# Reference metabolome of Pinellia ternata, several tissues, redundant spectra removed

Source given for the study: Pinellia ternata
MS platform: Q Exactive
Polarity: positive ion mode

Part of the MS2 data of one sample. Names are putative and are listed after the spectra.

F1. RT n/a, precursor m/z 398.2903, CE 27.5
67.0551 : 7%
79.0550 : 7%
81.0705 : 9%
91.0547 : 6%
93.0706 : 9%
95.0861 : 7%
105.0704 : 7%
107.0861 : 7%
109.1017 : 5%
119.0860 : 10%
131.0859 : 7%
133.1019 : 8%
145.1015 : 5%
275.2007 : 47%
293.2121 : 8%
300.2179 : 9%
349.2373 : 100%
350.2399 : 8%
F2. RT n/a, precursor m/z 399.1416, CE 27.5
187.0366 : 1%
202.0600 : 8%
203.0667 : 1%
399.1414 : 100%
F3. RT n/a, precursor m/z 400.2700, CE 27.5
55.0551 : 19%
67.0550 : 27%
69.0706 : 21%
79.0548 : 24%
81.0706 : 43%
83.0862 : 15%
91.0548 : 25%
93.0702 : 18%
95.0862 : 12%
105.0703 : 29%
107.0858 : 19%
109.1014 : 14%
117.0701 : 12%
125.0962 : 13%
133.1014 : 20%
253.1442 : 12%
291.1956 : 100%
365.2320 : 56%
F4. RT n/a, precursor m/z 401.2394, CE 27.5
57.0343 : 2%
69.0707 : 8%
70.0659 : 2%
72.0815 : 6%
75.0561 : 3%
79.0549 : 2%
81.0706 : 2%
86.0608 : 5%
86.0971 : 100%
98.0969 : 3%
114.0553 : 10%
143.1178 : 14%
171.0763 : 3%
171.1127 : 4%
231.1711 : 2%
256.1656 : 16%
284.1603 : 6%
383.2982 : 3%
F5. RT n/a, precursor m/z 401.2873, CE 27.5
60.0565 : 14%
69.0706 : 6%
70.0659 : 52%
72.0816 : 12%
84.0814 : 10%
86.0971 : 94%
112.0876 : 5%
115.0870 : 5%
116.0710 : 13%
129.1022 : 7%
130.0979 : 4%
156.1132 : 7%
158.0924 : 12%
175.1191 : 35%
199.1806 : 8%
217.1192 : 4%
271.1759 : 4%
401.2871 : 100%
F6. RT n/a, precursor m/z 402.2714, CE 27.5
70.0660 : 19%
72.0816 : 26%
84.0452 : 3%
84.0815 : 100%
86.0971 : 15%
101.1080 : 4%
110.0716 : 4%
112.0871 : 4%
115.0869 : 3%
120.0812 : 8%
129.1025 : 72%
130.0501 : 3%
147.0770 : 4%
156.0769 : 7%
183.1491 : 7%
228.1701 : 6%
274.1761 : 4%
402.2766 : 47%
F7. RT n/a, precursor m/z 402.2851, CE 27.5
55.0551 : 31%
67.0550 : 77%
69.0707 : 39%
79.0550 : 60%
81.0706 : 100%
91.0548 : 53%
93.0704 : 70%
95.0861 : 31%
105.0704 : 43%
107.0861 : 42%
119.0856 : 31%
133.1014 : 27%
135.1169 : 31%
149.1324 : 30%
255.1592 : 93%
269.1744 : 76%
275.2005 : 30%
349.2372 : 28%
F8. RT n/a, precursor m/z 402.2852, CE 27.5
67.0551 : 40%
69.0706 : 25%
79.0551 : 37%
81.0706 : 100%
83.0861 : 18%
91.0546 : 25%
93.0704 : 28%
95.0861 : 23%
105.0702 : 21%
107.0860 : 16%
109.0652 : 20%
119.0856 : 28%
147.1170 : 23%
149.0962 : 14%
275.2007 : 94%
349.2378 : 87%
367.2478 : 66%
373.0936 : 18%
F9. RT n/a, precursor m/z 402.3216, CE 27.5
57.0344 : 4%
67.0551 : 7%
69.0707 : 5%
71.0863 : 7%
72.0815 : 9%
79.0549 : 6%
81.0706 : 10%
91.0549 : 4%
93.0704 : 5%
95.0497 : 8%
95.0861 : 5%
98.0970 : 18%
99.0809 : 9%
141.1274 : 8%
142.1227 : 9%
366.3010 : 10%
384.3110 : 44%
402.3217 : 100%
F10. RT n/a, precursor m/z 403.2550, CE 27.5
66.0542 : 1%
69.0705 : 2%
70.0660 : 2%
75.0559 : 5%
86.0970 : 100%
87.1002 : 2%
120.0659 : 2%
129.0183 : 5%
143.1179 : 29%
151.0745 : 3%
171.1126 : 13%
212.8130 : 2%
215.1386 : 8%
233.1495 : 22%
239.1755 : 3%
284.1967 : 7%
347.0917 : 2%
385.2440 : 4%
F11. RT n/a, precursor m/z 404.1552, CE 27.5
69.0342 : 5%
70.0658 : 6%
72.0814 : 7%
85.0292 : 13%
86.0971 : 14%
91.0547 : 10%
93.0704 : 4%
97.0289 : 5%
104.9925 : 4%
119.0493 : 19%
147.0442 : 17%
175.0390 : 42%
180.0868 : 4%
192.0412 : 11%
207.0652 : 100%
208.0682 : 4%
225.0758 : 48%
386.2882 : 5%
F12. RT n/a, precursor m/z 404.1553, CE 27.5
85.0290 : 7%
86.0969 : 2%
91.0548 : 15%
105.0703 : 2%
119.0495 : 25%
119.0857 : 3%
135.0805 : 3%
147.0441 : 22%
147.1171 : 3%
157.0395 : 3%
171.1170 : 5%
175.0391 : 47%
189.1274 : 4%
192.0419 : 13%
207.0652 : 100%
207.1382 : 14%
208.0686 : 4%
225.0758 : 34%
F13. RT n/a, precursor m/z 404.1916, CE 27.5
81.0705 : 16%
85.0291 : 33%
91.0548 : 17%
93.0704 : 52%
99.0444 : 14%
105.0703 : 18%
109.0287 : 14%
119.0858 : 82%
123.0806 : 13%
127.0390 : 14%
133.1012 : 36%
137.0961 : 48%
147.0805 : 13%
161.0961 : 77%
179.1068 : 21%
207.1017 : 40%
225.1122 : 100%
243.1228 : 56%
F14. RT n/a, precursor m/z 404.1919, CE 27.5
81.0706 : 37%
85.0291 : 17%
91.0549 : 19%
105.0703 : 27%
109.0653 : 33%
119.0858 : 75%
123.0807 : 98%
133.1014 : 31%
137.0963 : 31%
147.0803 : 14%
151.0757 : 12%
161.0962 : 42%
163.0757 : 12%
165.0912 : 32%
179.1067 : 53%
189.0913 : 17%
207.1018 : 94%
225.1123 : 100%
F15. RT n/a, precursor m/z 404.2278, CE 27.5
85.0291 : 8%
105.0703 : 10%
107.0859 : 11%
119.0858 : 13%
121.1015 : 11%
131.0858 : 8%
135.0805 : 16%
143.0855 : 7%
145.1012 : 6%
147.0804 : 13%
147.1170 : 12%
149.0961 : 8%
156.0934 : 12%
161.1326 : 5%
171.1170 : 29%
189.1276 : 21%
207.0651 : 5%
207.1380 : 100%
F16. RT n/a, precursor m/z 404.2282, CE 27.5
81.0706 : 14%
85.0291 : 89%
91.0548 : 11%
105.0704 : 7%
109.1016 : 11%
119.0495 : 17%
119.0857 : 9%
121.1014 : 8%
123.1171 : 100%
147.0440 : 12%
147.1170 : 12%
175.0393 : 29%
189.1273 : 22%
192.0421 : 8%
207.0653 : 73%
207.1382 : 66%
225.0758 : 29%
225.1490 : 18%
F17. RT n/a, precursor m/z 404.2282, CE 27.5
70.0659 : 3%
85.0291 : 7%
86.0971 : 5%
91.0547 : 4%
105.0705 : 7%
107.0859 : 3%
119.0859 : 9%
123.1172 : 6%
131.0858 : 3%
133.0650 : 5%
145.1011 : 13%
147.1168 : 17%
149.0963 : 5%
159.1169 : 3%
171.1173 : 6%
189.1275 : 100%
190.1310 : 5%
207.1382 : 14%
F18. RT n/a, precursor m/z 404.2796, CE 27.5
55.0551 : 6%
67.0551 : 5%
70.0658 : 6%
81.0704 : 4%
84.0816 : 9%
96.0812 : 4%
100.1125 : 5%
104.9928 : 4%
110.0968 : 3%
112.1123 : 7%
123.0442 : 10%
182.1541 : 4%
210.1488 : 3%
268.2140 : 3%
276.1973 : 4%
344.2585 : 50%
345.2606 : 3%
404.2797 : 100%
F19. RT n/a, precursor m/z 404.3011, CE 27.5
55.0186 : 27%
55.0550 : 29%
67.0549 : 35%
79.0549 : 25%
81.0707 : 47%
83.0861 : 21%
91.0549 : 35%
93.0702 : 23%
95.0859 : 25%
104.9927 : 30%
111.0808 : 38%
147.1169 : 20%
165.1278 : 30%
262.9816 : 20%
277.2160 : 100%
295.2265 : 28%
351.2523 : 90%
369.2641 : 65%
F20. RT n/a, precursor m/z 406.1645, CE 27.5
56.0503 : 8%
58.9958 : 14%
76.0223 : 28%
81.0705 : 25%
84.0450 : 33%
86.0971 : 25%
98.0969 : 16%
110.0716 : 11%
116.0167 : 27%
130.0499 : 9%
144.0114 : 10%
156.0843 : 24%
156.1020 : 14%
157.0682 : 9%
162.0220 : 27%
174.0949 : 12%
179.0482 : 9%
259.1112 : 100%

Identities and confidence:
F1 (398.2903): Ion C22H40NO5+, likely [M+NH4]+ of C22H36O5; structure open.
Peaks:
  m/z 67.0551 C5H7+
  m/z 79.0550 C6H7+
  m/z 81.0705 C6H9+
  m/z 91.0547 C7H7+
  m/z 93.0706 C7H9+
  m/z 95.0861 C7H11+
  m/z 105.0704 C8H9+
  m/z 107.0861 C8H11+
  m/z 109.1017 C8H13+
  m/z 119.0860 C9H11+
  m/z 131.0859 C10H11+
  m/z 133.1019 C10H13+
  m/z 145.1015 C11H13+
  m/z 293.2121 C18H29O3+
  m/z 300.2179 C16H30NO4+
  m/z 349.2373 C21H33O4+
F2 (399.1416): Ion C20H24NaO7+, likely [M+Na]+ of C20H24O7; structure open.
Structure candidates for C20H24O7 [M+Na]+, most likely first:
  COc1cc(C(O)C(CO)Oc2ccc(C=CCO)cc2OC)ccc1O (0.39)
  other (0.61)
Peaks:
  m/z 187.0366 C9H8NaO3+
  m/z 202.0600 C10H11NaO3+•
  m/z 399.1414 C20H24NaO7+ (precursor)
F3 (400.2700): Ion C21H38NO6+, likely [M+NH4]+ of C21H34O6; structure open.
Peaks:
  m/z 55.0551 C4H7+
  m/z 67.0550 C5H7+
  m/z 69.0706 C5H9+
  m/z 79.0548 C6H7+
  m/z 81.0706 C6H9+
  m/z 83.0862 C6H11+
  m/z 91.0548 C7H7+
  m/z 93.0702 C7H9+
  m/z 95.0862 C7H11+
  m/z 105.0703 C8H9+
  m/z 107.0858 C8H11+
  m/z 109.1014 C8H13+
  m/z 117.0701 C9H9+
  m/z 125.0962 C8H13O+
  m/z 133.1014 C10H13+
  m/z 253.1442 C14H21O4+
  m/z 291.1956 C18H27O3+
  m/z 365.2320 C21H33O5+
F4 (401.2394): Ion C18H33N4O6+, likely [M+H]+ of C18H32N4O6; structure open.
Peaks:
  m/z 69.0707 C5H9+
  m/z 72.0815 C4H10N+
  m/z 86.0608 C4H8NO+
  m/z 86.0971 C5H12N+
  m/z 114.0553 C5H8NO2+
  m/z 143.1178 C7H15N2O+
  m/z 171.1127 C8H15N2O2+
  m/z 256.1656 C12H22N3O3+
  m/z 284.1603 C13H22N3O4+
F5 (401.2873): C18H36N6O4, seen as [M+H]+. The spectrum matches leucylisoleucylarginine, CCC(C)C(NC(=O)C(N)CC(C)C)C(=O)NC(CCCN=C(N)N)C(=O)O (MSI level 2). Alternative with the same formula: leucylleucylarginine (CC(C)CC(N)C(=O)NC(CC(C)C)C(=O)NC(CCCN=C(N)N)C(=O)O).
Peaks:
  m/z 69.0706 C5H9+
  m/z 70.0659 C4H8N+
  m/z 72.0816 C4H10N+
  m/z 84.0814 C5H10N+
  m/z 86.0971 C5H12N+
  m/z 112.0876 C5H10N3+
  m/z 115.0870 C5H11N2O+
  m/z 116.0710 C5H10NO2+
  m/z 129.1022 C6H13N2O+
  m/z 130.0979 C5H12N3O+
  m/z 156.1132 C7H14N3O+
  m/z 158.0924 C6H12N3O2+
  m/z 175.1191 C6H15N4O2+
  m/z 199.1806 C11H23N2O+
  m/z 271.1759 C12H23N4O3+
  m/z 401.2871 C18H37N6O4+ (precursor)
F6 (402.2714): Ion C18H36N5O5+, likely [M+H]+ of C18H35N5O5; structure open.
Peaks:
  m/z 70.0660 C4H8N+
  m/z 72.0816 C4H10N+
  m/z 84.0815 C5H10N+
  m/z 86.0971 C5H12N+
  m/z 110.0716 C5H8N3+
  m/z 120.0812 C8H10N+
  m/z 129.1025 C6H13N2O+
  m/z 147.0770 C5H11N2O3+
  m/z 156.0769 C6H10N3O2+
  m/z 183.1491 C10H19N2O+
  m/z 228.1701 C11H22N3O2+
F7 (402.2851): Ion C21H40NO6+, likely [M+NH4]+ of C21H36O6; structure open.
Peaks:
  m/z 55.0551 C4H7+
  m/z 67.0550 C5H7+
  m/z 69.0707 C5H9+
  m/z 79.0550 C6H7+
  m/z 81.0706 C6H9+
  m/z 91.0548 C7H7+
  m/z 93.0704 C7H9+
  m/z 95.0861 C7H11+
  m/z 105.0704 C8H9+
  m/z 107.0861 C8H11+
  m/z 119.0856 C9H11+
  m/z 133.1014 C10H13+
  m/z 135.1169 C10H15+
  m/z 149.1324 C11H17+
  m/z 255.1592 C14H23O4+
  m/z 269.1744 C15H25O4+
  m/z 275.2005 C18H27O2+
  m/z 349.2372 C21H33O4+
F8 (402.2852): Ion C21H40NO6+, likely [M+NH4]+ of C21H36O6; structure open.
Peaks:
  m/z 67.0551 C5H7+
  m/z 69.0706 C5H9+
  m/z 79.0551 C6H7+
  m/z 81.0706 C6H9+
  m/z 83.0861 C6H11+
  m/z 91.0546 C7H7+
  m/z 93.0704 C7H9+
  m/z 95.0861 C7H11+
  m/z 105.0702 C8H9+
  m/z 107.0860 C8H11+
  m/z 109.0652 C7H9O+
  m/z 119.0856 C9H11+
  m/z 147.1170 C11H15+
  m/z 149.0962 C10H13O+
  m/z 275.2007 C18H27O2+
  m/z 349.2378 C21H33O4+
  m/z 367.2478 C21H35O5+
F9 (402.3216): Ion C22H44NO5+, likely [M+H]+ of C22H43NO5; structure open.
Structure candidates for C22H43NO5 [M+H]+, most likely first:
  CCC1OC(=O)C(C)CC(C)CC(C)(O)CC(C)CN(C)C(C)C(O)C1(C)O (0.16)
  CCC1OC(=O)C(C)C(O)C(C)CC(C)(O)CC(C)CN(C)C(C)C(O)C1C (0.13)
  other (0.71)
Peaks:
  m/z 57.0344 C3H5O+
  m/z 67.0551 C5H7+
  m/z 69.0707 C5H9+
  m/z 71.0863 C5H11+
  m/z 72.0815 C4H10N+
  m/z 79.0549 C6H7+
  m/z 81.0706 C6H9+
  m/z 91.0549 C7H7+
  m/z 93.0704 C7H9+
  m/z 95.0497 C6H7O+
  m/z 95.0861 C7H11+
  m/z 98.0970 C6H12N+
  m/z 99.0809 C6H11O+
  m/z 141.1274 C9H17O+
  m/z 142.1227 C8H16NO+
  m/z 366.3010 C22H40NO3+
  m/z 384.3110 C22H42NO4+
  m/z 402.3217 C22H44NO5+ (precursor)
F10 (403.2550): Ion C18H35N4O6+, likely [M+H]+ of C18H34N4O6; structure open. Likely class: Polypeptides.
Peaks:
  m/z 75.0559 C2H7N2O+
  m/z 86.0970 C5H12N+
  m/z 129.0183 C5H5O4+
  m/z 143.1179 C7H15N2O+
  m/z 171.1126 C8H15N2O2+
  m/z 215.1386 C10H19N2O3+
  m/z 233.1495 C10H21N2O4+
  m/z 284.1967 C14H26N3O3+
F11 (404.1552): The ion is C17H26NO10+.
Peaks:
  m/z 69.0342 C4H5O+
  m/z 85.0292 C4H5O2+
  m/z 91.0547 C7H7+
  m/z 93.0704 C7H9+
  m/z 97.0289 C5H5O2+
  m/z 119.0493 C8H7O+
  m/z 147.0442 C9H7O2+
  m/z 175.0390 C10H7O3+
  m/z 180.0868 C6H14NO5+
  m/z 192.0412 C10H8O4+•
  m/z 207.0652 C11H11O4+
  m/z 225.0758 C11H13O5+
F12 (404.1553): Ion C17H26NO10+, likely [M+NH4]+ of C17H22O10; structure open.
Structure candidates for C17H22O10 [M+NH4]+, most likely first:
  Sinapic acid O-glucoside, COc1cc(C=CC(=O)O)cc(OC)c1OC1OC(CO)C(O)C(O)C1O (0.49)
  Sinapoylhexoside, COc1cc(C=CC(=O)OC2OC(CO)C(O)C(O)C2O)cc(OC)c1O (0.18)
  other (0.33)
Peaks:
  m/z 85.0290 C4H5O2+
  m/z 91.0548 C7H7+
  m/z 119.0495 C8H7O+
  m/z 147.0441 C9H7O2+
  m/z 171.1170 C13H15+
  m/z 175.0391 C10H7O3+
  m/z 192.0419 C10H8O4+•
  m/z 207.0652 C11H11O4+
  m/z 207.1382 C13H19O2+
  m/z 225.0758 C11H13O5+
F13 (404.1916): Ion C18H30NO9+, likely [M+NH4]+ of C18H26O9; structure open.
Peaks:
  m/z 81.0705 C6H9+
  m/z 85.0291 C4H5O2+
  m/z 91.0548 C7H7+
  m/z 93.0704 C7H9+
  m/z 99.0444 C5H7O2+
  m/z 105.0703 C8H9+
  m/z 109.0287 C6H5O2+
  m/z 119.0858 C9H11+
  m/z 123.0806 C8H11O+
  m/z 127.0390 C6H7O3+
  m/z 133.1012 C10H13+
  m/z 137.0961 C9H13O+
  m/z 147.0805 C10H11O+
  m/z 161.0961 C11H13O+
  m/z 179.1068 C11H15O2+
  m/z 207.1017 C12H15O3+
  m/z 225.1122 C12H17O4+
  m/z 243.1228 C12H19O5+
F14 (404.1919): Ion C18H30NO9+, likely [M+NH4]+ of C18H26O9; structure open.
Peaks:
  m/z 81.0706 C6H9+
  m/z 85.0291 C4H5O2+
  m/z 91.0549 C7H7+
  m/z 105.0703 C8H9+
  m/z 109.0653 C7H9O+
  m/z 119.0858 C9H11+
  m/z 123.0807 C8H11O+
  m/z 133.1014 C10H13+
  m/z 137.0963 C9H13O+
  m/z 147.0803 C10H11O+
  m/z 151.0757 C9H11O2+
  m/z 161.0962 C11H13O+
  m/z 163.0757 C10H11O2+
  m/z 165.0912 C10H13O2+
  m/z 179.1067 C11H15O2+
  m/z 189.0913 C12H13O2+
  m/z 207.1018 C12H15O3+
  m/z 225.1123 C12H17O4+
F15 (404.2278): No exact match. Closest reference: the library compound, CC(=O)CCC1=C(C)C(OC2OC(CO)C(O)C(O)C2O)C(O)CC1(C)C ([M+NH4]+ 406.2435), shifted by -2.0157 (-H2). 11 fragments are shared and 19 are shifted. That gives C19H30O8 ([M+NH4]+). Treat the relationship as a lead only.
Peaks:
  m/z 85.0291 C4H5O2+
  m/z 105.0703 C8H9+
  m/z 107.0859 C8H11+
  m/z 119.0858 C9H11+
  m/z 121.1015 C9H13+
  m/z 131.0858 C10H11+
  m/z 135.0805 C9H11O+
  m/z 143.0855 C11H11+
  m/z 145.1012 C11H13+
  m/z 147.0804 C10H11O+
  m/z 147.1170 C11H15+
  m/z 149.0961 C10H13O+
  m/z 156.0934 C12H12+•
  m/z 161.1326 C12H17+
  m/z 171.1170 C13H15+
  m/z 189.1276 C13H17O+
  m/z 207.1380 C13H19O2+
F16 (404.2282): Ion C19H34NO8+, likely [M+NH4]+ of C19H30O8; structure open.
Peaks:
  m/z 81.0706 C6H9+
  m/z 85.0291 C4H5O2+
  m/z 91.0548 C7H7+
  m/z 105.0704 C8H9+
  m/z 109.1016 C8H13+
  m/z 119.0495 C8H7O+
  m/z 119.0857 C9H11+
  m/z 121.1014 C9H13+
  m/z 123.1171 C9H15+
  m/z 147.0440 C9H7O2+
  m/z 147.1170 C11H15+
  m/z 175.0393 C10H7O3+
  m/z 189.1273 C13H17O+
  m/z 207.0653 C11H11O4+
  m/z 207.1382 C13H19O2+
  m/z 225.1490 C13H21O3+
F17 (404.2282): Ion C19H34NO8+, likely [M+NH4]+ of C19H30O8; structure open.
Peaks:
  m/z 85.0291 C4H5O2+
  m/z 105.0705 C8H9+
  m/z 119.0859 C9H11+
  m/z 123.1172 C9H15+
  m/z 133.0650 C9H9O+
  m/z 145.1011 C11H13+
  m/z 147.1168 C11H15+
  m/z 149.0963 C10H13O+
  m/z 171.1173 C13H15+
  m/z 189.1275 C13H17O+
  m/z 207.1382 C13H19O2+
F18 (404.2796): The ion is C24H38NO4+.
Peaks:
  m/z 55.0551 C4H7+
  m/z 67.0551 C5H7+
  m/z 70.0658 C4H8N+
  m/z 81.0704 C6H9+
  m/z 84.0816 C5H10N+
  m/z 96.0812 C6H10N+
  m/z 100.1125 C6H14N+
  m/z 110.0968 C7H12N+
  m/z 112.1123 C7H14N+
  m/z 123.0442 C7H7O2+
  m/z 182.1541 C11H20NO+
  m/z 210.1488 C12H20NO2+
  m/z 344.2585 C22H34NO2+
  m/z 404.2797 C24H38NO4+ (precursor)
F19 (404.3011): Ion C21H42NO6+, likely [M+NH4]+ of C21H38O6; structure open.
Peaks:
  m/z 55.0186 C3H3O+
  m/z 55.0550 C4H7+
  m/z 67.0549 C5H7+
  m/z 79.0549 C6H7+
  m/z 81.0707 C6H9+
  m/z 83.0861 C6H11+
  m/z 91.0549 C7H7+
  m/z 93.0702 C7H9+
  m/z 95.0859 C7H11+
  m/z 111.0808 C7H11O+
  m/z 147.1169 C11H15+
  m/z 165.1278 C11H17O+
  m/z 277.2160 C18H29O2+
  m/z 295.2265 C18H31O3+
  m/z 351.2523 C21H35O4+
  m/z 369.2641 C21H37O5+
F20 (406.1645): Ion C16H28N3O7S+, likely [M+H]+ of C16H27N3O7S; structure open.
Structure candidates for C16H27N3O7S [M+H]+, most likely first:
  CCCC(CC=O)SCC(NC(=O)CCC(N)C(=O)O)C(=O)NCC(=O)O (0.30)
  other (0.70)
Peaks:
  m/z 56.0503 C3H6N+
  m/z 58.9958 C2H3S+
  m/z 76.0223 C2H6NS+
  m/z 81.0705 C6H9+
  m/z 84.0450 C4H6NO+
  m/z 86.0971 C5H12N+
  m/z 98.0969 C6H12N+
  m/z 110.0716 C5H8N3+
  m/z 116.0167 C4H6NOS+
  m/z 130.0499 C5H8NO3+
  m/z 144.0114 C5H6NO2S+
  m/z 156.0843 C8H14NS+
  m/z 156.1020 C8H14NO2+
  m/z 157.0682 C8H13OS+
  m/z 162.0220 C5H8NO3S+
  m/z 174.0949 C8H16NOS+
  m/z 179.0482 C5H11N2O3S+
  m/z 259.1112 C11H19N2O3S+
